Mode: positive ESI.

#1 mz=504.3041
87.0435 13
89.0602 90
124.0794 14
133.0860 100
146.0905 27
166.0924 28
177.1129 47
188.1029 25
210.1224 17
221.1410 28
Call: Ion formula C21H46NO12+; adduct and structure open. (p = 0.99). RT = 226 s.
Peak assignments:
  87.0435 C4H7O2+
  89.0602 C4H9O2+
  177.1129 C8H17O4+
  221.1410 C13H19NO2+•

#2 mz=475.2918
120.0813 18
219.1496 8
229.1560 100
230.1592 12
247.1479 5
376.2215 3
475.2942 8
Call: Ion formula C25H39N4O5+; adduct and structure open. (p = 1.00). RT = 199 s.
Peak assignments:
  120.0813 C8H10N+
  219.1496 C13H19N2O+
  229.1560 C14H19N3+•
  247.1479 C19H19+
  475.2942 precursor

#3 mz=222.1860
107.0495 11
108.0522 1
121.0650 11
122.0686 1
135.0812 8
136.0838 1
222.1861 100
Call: Ion formula C14H24NO+; adduct and structure open. Class: Benzene and substituted derivatives. (p = 1.00). RT = 180 s.
Peak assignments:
  107.0495 C7H7O+
  121.0650 C8H9O+
  135.0812 C9H11O+ (C5H13N lost)
  222.1861 precursor

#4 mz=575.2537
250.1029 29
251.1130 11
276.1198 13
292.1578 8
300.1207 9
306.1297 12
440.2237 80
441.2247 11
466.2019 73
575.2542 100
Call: Likely formula C33H35FN2O6 ([M+H]+, ion C33H36FN2O6+). Class: Pyrroles. (p = 0.92). RT = 308 s.
Peak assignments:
  250.1029 C17H13FN+
  300.1207 C17H18NO4+
  306.1297 C20H17FNO+
  575.2542 precursor
Structure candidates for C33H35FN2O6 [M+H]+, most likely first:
  ortho-Hydroxyatorvastatin, CC(C)c1c(C(=O)Nc2ccccc2O)c(-c2ccccc2)c(-c2ccc(F)cc2)n1CCC(O)CC(O)CC(=O)O 29%
  para-Hydroxyatorvastatin, CC(C)c1c(C(=O)Nc2ccc(O)cc2)c(-c2ccccc2)c(-c2ccc(F)cc2)n1CCC(O)CC(O)CC(=O)O 23%
  CC(C)c1c(C(=O)Nc2cccc(O)c2)c(-c2ccccc2)c(-c2ccc(F)cc2)n1CCC(O)CC(O)CC(=O)O 8%
  CC(C)c1c(C(=O)Nc2ccccc2O)c(-c2ccccc2)c(-c2ccccc2F)n1CCC(O)CC(O)CC(=O)O 4%
  not listed 36%

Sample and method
Organism: Homo sapiens
Acquired on: maXis impact HD
Sample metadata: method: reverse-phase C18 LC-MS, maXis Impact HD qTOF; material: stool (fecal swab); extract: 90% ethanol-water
Study: American Gut Phase 1 - Metabolomics
MassIVE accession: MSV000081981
